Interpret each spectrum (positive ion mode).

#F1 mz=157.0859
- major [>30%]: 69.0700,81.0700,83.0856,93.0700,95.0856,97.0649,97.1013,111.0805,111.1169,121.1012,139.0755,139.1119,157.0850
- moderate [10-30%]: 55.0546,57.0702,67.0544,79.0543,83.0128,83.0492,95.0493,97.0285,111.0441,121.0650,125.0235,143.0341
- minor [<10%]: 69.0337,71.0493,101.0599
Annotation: The ion is C8H13O3+. Retention 7.4 min.
Assigned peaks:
  55.0546: C4H7+ loss of C4H6O3
  57.0702: C4H9+ loss of C4H4O3
  67.0544: C5H7+ loss of C3H6O3
  69.0337: C4H5O+ loss of C4H8O2
  69.0700: C5H9+ loss of C3H4O3
  71.0493: C4H7O+ loss of C4H6O2
  79.0543: C6H7+ loss of C2H6O3
  81.0700: C6H9+ loss of C2H4O3
  83.0128: C4H3O2+ loss of C4H10O
  83.0492: C5H7O+ loss of C3H6O2
  83.0856: C6H11+ loss of C2H2O3
  93.0700: C7H9+ loss of CH2O2 + H2O
  95.0493: C6H7O+ loss of C2H6O2
  95.0856: C7H11+ loss of CH2O3
  97.0285: C5H5O2+ loss of C3H8O
  97.0649: C6H9O+ loss of C2H4O2
  101.0599: C5H9O2+ loss of C3H4O
  111.0441: C6H7O2+ loss of C2H6O
  111.0805: C7H11O+ loss of CH2O2
  121.0650: C8H9O+ loss of 2 H2O
  139.0755: C8H11O2+ loss of H2O
  157.0850: C8H13O3+ precursor

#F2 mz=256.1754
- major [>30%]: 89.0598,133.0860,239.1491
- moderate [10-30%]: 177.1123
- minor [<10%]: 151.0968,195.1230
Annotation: C10H22O6, seen as [M+NH4]+; assigned to pentaethylene glycol, OCCOCCOCCOCCOCCO. Retention 7.4 min.
Structure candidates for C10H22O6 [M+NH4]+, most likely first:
  pentaethylene glycol, OCCOCCOCCOCCOCCO 0.91
  not listed 0.09
Assigned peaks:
  89.0598: C4H9O2+ from *CCOCCO
  133.0860: C6H13O3+ from *CCOCCOCCO
  151.0968: C6H15O4+ from *OCCOCCOCCO
  177.1123: C8H17O4+ from *CCOCCOCCOCCO
  239.1491: C10H23O6+ loss of NH3

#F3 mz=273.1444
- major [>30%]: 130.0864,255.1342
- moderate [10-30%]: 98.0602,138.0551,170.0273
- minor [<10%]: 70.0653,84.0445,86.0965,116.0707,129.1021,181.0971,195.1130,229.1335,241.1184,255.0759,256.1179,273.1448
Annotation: Ion C12H21N2O5+, likely [M+H]+ of C12H20N2O5; structure open. Retention 7.4 min.
Assigned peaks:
  70.0653: C4H8N+
  84.0445: C4H6NO+ loss of C8H15NO4
  86.0965: C5H12N+ loss of C7H9NO5
  98.0602: C5H8NO+ loss of C7H13NO4
  116.0707: C5H10NO2+ loss of C7H11NO3
  130.0864: C6H12NO2+ loss of C6H9NO3
  138.0551: C7H8NO2+ loss of C5H13NO3
  195.1130: C10H15N2O2+ loss of C2H6O3
  241.1184: C11H17N2O4+ loss of CH4O
  255.1342: C12H19N2O4+ loss of H2O
  273.1448: C12H21N2O5+ precursor

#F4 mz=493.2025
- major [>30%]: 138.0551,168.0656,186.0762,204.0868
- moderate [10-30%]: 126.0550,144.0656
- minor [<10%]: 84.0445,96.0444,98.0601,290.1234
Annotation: Ion C20H33N2O12+, likely [M+H]+ of C20H32N2O12; structure open. Likely class: Organooxygen compounds. Retention 7.4 min.
Assigned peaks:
  84.0445: C4H6NO+
  126.0550: C6H8NO2+
  138.0551: C7H8NO2+
  144.0656: C6H10NO3+
  168.0656: C8H10NO3+
  186.0762: C8H12NO4+
  204.0868: C8H14NO5+
  290.1234: C12H20NO7+

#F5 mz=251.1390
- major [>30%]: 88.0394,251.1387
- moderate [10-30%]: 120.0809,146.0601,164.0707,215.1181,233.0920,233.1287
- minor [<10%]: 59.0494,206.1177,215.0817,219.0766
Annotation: The ion is C13H19N2O3+. Retention 7.5 min.
Assigned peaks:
  88.0394: C3H6NO2+ loss of C10H13NO
  120.0809: C8H10N+ loss of C5H9NO3
  146.0601: C9H8NO+ loss of C4H11NO2
  164.0707: C9H10NO2+ loss of C4H9NO
  215.1181: C13H15N2O+ loss of 2 H2O
  233.1287: C13H17N2O2+ loss of H2O
  251.1387: C13H19N2O3+ precursor

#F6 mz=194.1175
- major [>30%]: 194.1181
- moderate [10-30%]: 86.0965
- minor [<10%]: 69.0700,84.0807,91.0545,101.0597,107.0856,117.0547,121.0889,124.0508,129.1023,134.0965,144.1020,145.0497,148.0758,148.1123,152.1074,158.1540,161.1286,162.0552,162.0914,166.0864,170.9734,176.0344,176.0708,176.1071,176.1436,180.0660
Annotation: The ion is C11H16NO2+. Retention 7.4 min.
Assigned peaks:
  69.0700: C5H9+ loss of C6H7NO2
  84.0807: C5H10N+ loss of C6H6O2
  86.0965: C5H12N+ loss of C6H4O2
  91.0545: C7H7+ loss of C4H9NO2
  101.0597: C5H9O2+ loss of C6H7N
  107.0856: C8H11+ loss of C3H5NO2
  134.0965: C9H12N+ loss of C2H4O2
  144.1020: C7H14NO2+ loss of C4H2
  148.0758: C9H10NO+ loss of C2H6O
  148.1123: C10H14N+ loss of CH2O2
  152.1074: C9H14NO+ loss of C2H2O
  162.0914: C10H12NO+ loss of CH4O
  166.0864: C9H12NO2+ loss of C2H4
  176.1071: C11H14NO+ loss of H2O
  194.1181: C11H16NO2+ precursor

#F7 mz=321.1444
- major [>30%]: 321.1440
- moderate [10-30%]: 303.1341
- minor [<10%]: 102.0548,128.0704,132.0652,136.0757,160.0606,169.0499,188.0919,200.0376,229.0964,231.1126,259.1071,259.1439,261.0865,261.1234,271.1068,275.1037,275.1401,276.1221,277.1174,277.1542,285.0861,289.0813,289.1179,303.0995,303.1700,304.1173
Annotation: The ion is C16H21N2O5+. Retention 7.4 min.
Assigned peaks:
  102.0548: C4H8NO2+
  128.0704: C6H10NO2+ loss of C10H11NO3
  132.0652: C5H10NO3+ loss of C11H11NO2
  136.0757: C8H10NO+ loss of C8H11NO4
  160.0606: C6H10NO4+ loss of C10H11NO
  169.0499: C8H9O4+ loss of C8H12N2O
  188.0919: C8H14NO4+ loss of C8H7NO
  229.0964: C13H13N2O2+ loss of C3H8O3
  231.1126: C13H15N2O2+ loss of C3H6O3
  259.1071: C14H15N2O3+ loss of C2H6O2
  259.1439: C15H19N2O2+ loss of CH2O3
  261.0865: C13H13N2O4+ loss of C3H8O
  261.1234: C14H17N2O3+ loss of C2H4O2
  275.1037: C14H15N2O4+ loss of C2H6O
  275.1401: C15H19N2O3+ loss of CH2O2
  277.1542: C15H21N2O3+ loss of CO2
  289.1179: C15H17N2O4+ loss of CH4O
  303.1341: C16H19N2O4+ loss of H2O
  304.1173: C16H18NO5+ loss of NH3
  321.1440: C16H21N2O5+ precursor

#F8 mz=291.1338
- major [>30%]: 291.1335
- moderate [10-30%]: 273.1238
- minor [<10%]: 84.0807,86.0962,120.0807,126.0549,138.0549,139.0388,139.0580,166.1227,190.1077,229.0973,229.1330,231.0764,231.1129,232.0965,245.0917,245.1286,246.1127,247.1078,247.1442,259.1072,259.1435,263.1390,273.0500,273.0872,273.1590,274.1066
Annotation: The ion is C15H19N2O4+. Retention 7.4 min.
Assigned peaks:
  84.0807: C5H10N+
  86.0962: C5H12N+
  120.0807: C8H10N+ loss of C7H9NO4
  126.0549: C6H8NO2+ loss of C9H11NO2
  138.0549: C7H8NO2+ loss of C8H11NO2
  139.0388: C7H7O3+ loss of C8H12N2O
  166.1227: C10H16NO+ loss of C5H3NO3
  229.0973: C13H13N2O2+ loss of C2H6O2
  229.1330: C14H17N2O+ loss of CH2O3
  231.0764: C12H11N2O3+ loss of C3H8O
  231.1129: C13H15N2O2+ loss of C2H4O2
  232.0965: C13H14NO3+ loss of C2H5NO
  245.0917: C13H13N2O3+ loss of C2H6O
  245.1286: C14H17N2O2+ loss of CH2O2
  246.1127: C14H16NO3+ loss of CH3NO
  247.1078: C13H15N2O3+ loss of C2H4O
  247.1442: C14H19N2O2+ loss of CO2
  259.1072: C14H15N2O3+ loss of CH4O
  263.1390: C14H19N2O3+ loss of CO
  273.1238: C15H17N2O3+ loss of H2O
  291.1335: C15H19N2O4+ precursor

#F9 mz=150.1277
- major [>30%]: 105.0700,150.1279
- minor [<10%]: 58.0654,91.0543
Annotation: The ion is C10H16N+. Retention 7.4 min.
Assigned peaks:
  58.0654: C3H8N+ loss of C7H8
  105.0700: C8H9+ loss of C2H7N
  150.1279: C10H16N+ precursor

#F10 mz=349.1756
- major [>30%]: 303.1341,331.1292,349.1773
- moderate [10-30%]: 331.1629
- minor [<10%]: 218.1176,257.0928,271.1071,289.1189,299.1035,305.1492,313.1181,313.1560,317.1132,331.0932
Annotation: No annotation. Retention 7.4 min.

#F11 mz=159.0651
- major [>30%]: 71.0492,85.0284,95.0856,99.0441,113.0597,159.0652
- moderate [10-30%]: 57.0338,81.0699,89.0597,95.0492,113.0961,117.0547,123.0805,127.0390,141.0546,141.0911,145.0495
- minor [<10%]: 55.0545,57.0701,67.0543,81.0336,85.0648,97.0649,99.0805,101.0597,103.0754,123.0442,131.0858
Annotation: Precursor ion composition C7H11O4+; no structure assigned. Retention 7.4 min.
Assigned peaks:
  55.0545: C4H7+ loss of C3H4O4
  57.0338: C3H5O+ loss of C4H6O3
  57.0701: C4H9+ loss of C3H2O4
  67.0543: C5H7+ loss of C2H4O4
  71.0492: C4H7O+ loss of C3H4O3
  81.0336: C5H5O+ loss of C2H6O3
  81.0699: C6H9+ loss of CH2O4
  85.0284: C4H5O2+ loss of C3H6O2
  85.0648: C5H9O+ loss of C2H2O3
  89.0597: C4H9O2+ loss of C3H2O2
  95.0492: C6H7O+ loss of CH2O2 + H2O
  97.0649: C6H9O+ loss of CH2O3
  99.0441: C5H7O2+ loss of C2H4O2
  101.0597: C5H9O2+ loss of C2H2O2
  103.0754: C5H11O2+ loss of C2O2
  113.0597: C6H9O2+ loss of CH2O2
  117.0547: C5H9O3+ loss of C2H2O
  123.0442: C7H7O2+ loss of 2 H2O
  127.0390: C6H7O3+ loss of CH4O
  141.0546: C7H9O3+ loss of H2O
  145.0495: C6H9O4+ loss of CH2
  159.0652: C7H11O4+ precursor

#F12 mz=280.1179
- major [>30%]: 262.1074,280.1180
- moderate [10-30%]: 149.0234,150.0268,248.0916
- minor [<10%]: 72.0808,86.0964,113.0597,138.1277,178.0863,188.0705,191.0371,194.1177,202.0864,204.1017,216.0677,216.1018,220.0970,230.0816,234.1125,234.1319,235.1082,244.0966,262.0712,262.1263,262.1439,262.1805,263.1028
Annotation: The ion is C14H18NO5+. Retention 7.4 min.
Assigned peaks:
  72.0808: C4H10N+
  86.0964: C5H12N+ loss of C9H6O5
  113.0597: C6H9O2+ loss of C8H9NO3
  149.0234: C8H5O3+ loss of C6H13NO2
  178.0863: C10H12NO2+ loss of C4H6O3
  188.0705: C11H10NO2+ loss of C3H8O3
  194.1177: C11H16NO2+ loss of C3H2O3
  202.0864: C12H12NO2+ loss of C2H6O3
  204.1017: C12H14NO2+ loss of C2H4O3
  216.1018: C13H14NO2+ loss of CH2O2 + H2O
  220.0970: C12H14NO3+ loss of C2H4O2
  230.0816: C13H12NO3+ loss of CH6O2
  234.1125: C13H16NO3+ loss of CH2O2
  244.0966: C14H14NO3+ loss of 2 H2O
  248.0916: C13H14NO4+ loss of CH4O
  262.1074: C14H16NO4+ loss of H2O
  280.1180: C14H18NO5+ precursor

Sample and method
Listed for the study as a whole: Synechococcus, environmental samples
Instrument: Q Exactive HF
Preparation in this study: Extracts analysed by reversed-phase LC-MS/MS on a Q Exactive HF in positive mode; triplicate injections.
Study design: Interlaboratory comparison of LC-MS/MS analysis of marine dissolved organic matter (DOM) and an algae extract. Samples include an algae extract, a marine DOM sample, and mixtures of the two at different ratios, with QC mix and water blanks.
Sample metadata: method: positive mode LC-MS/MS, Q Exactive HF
Dataset: DOM Interlab-LCMS 2021 - Lab24
